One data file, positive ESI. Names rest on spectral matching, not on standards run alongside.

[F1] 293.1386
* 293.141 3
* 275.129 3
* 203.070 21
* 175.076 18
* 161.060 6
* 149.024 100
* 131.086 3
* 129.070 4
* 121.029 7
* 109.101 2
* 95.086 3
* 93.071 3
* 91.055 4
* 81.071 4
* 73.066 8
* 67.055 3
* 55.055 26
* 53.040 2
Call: Composition C16H21O5+; not identified further. Energy setting: 27.5.
Peaks: 293.141: C16H21O5+ precursor | 203.070: C12H11O3+ loss of C4H10O2 | 175.076: C11H11O2+ | 161.060: C10H9O2+ | 149.024: C8H5O3+ | 121.029: C7H5O2+ | 73.066: C4H9O+ | 55.055: C4H7+

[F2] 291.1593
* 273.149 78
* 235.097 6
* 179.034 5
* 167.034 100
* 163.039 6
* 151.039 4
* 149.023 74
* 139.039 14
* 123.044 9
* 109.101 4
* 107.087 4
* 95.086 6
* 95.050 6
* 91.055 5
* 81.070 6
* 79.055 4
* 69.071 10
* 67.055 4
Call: Ion C17H23O4+, likely [M+H]+ of C17H22O4; structure open. Energy setting: 27.5.
Peaks: 273.149: C17H21O3+ loss of H2O | 235.097: C13H15O4+ loss of C4H8 | 179.034: C9H7O4+ | 167.034: C8H7O4+ | 163.039: C9H7O3+ | 149.023: C8H5O3+ | 139.039: C7H7O3+ | 123.044: C7H7O2+ | 109.101: C8H13+ | 107.087: C8H11+ | 95.086: C7H11+ | 95.050: C6H7O+ | 91.055: C7H7+ | 81.070: C6H9+ | 79.055: C6H7+ | 69.071: C5H9+
Chance of each structure for C17H22O4 [M+H]+: 3-Polyprenyl-4,5-dihydroxybenzoate, CC(C)=CCCC(C)=CCc1cc(C(=O)O)cc(O)c1O (44%) | 2-(3,7-dimethylocta-2,6-dienyl)-3,4-dihydroxybenzoic acid, CC(C)=CCCC(C)=CCc1c(C(=O)O)ccc(O)c1O (6%) | not listed (50%)

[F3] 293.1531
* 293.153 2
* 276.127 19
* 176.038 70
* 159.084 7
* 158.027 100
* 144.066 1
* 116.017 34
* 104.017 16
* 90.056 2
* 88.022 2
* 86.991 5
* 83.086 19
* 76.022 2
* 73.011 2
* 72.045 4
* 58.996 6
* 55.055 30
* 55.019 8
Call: Ion C12H25N2O4S+, likely [M+NH4]+ of C12H21NO4S; structure open. Energy setting: 27.5.
Peaks: 293.153: C12H25N2O4S+ precursor | 276.127: C12H22NO4S+ loss of NH3 | 176.038: C6H10NO3S+ | 159.084: C8H15OS+ | 158.027: C6H8NO2S+ | 116.017: C4H6NOS+ | 104.017: C3H6NOS+ | 86.991: C3H3OS+ | 83.086: C6H11+ | 58.996: C2H3S+ | 55.055: C4H7+ | 55.019: C3H3O+

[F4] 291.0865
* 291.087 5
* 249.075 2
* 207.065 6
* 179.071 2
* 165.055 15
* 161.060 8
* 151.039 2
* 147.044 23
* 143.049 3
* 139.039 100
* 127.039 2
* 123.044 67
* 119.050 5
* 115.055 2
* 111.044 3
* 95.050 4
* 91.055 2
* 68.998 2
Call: Putatively epicatechin (C15H14O6, [M+H]+): Oc1cc(O)c2c(c1)OC(c1ccc(O)c(O)c1)C(O)C2 Alternative with the same formula: 3`,4,4`,5,7-Pentahydroxyflavan (Oc1cc(O)c2c(c1)OC(c1ccc(O)c(O)c1)CC2O). Belongs to Flavonoids. Energy setting: 27.5.
Peaks: 291.087: C15H15O6+ precursor | 249.075: C13H13O5+ loss of C2H2O | 207.065: C11H11O4+ loss of C4H4O2 | 179.071: C10H11O3+ | 165.055: C9H9O3+ | 161.060: C10H9O2+ | 151.039: C8H7O3+ | 147.044: C9H7O2+ | 143.049: C10H7O+ | 139.039: C7H7O3+ | 127.039: C6H7O3+ | 123.044: C7H7O2+ | 119.050: C8H7O+ | 115.055: C9H7+ | 111.044: C6H7O2+ | 95.050: C6H7O+ | 91.055: C7H7+ | 68.998: C3HO2+

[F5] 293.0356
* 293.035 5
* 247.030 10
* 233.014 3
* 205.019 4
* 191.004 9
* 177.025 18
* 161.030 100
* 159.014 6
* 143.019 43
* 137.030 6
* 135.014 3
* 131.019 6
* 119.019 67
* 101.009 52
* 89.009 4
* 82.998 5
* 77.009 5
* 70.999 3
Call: No confident match or formula. Energy setting: 27.5.

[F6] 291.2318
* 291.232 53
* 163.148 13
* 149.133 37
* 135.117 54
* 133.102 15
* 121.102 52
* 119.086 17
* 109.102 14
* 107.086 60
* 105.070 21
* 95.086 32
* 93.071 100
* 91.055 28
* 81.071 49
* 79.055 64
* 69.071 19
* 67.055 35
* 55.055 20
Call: Composition C19H31O2+; not identified further. Class: Fatty Acyls. Energy setting: 27.5.
Peaks: 291.232: C19H31O2+ precursor | 163.148: C12H19+ | 149.133: C11H17+ | 135.117: C10H15+ | 133.102: C10H13+ | 121.102: C9H13+ | 119.086: C9H11+ | 109.102: C8H13+ | 107.086: C8H11+ | 105.070: C8H9+ | 95.086: C7H11+ | 93.071: C7H9+ | 91.055: C7H7+ | 81.071: C6H9+ | 79.055: C6H7+ | 69.071: C5H9+ | 67.055: C5H7+ | 55.055: C4H7+

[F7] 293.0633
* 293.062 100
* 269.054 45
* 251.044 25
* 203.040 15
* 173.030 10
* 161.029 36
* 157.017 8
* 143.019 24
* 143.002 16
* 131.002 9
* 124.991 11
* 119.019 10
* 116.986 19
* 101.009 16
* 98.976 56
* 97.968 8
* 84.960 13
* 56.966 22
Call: No annotation. Energy setting: 27.5.

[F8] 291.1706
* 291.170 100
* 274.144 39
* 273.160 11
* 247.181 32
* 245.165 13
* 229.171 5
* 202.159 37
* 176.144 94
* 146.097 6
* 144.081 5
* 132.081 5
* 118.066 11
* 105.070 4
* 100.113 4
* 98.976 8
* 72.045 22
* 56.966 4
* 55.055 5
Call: Composition C16H23N2O3+; not identified further. Energy setting: 27.5.
Peaks: 291.170: C16H23N2O3+ precursor | 274.144: C16H20NO3+ loss of NH3 | 273.160: C16H21N2O2+ loss of H2O | 247.181: C15H23N2O+ loss of CO2 | 245.165: C15H21N2O+ loss of CH2O2 | 229.171: C15H21N2+ loss of CH2O3 | 202.159: C14H20N+ loss of C2H3NO3 | 176.144: C12H18N+ | 146.097: C10H12N+ | 144.081: C10H10N+ | 132.081: C9H10N+ | 118.066: C8H8N+ | 105.070: C8H9+ | 100.113: C6H14N+ | 72.045: C3H6NO+ | 55.055: C4H7+

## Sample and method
Source given for the study: Rhynchosia volubilis
MS platform: Q Exactive
Project: Reference metabolome of Rhynchosia volubilis, several tissues, redundant spectra removed
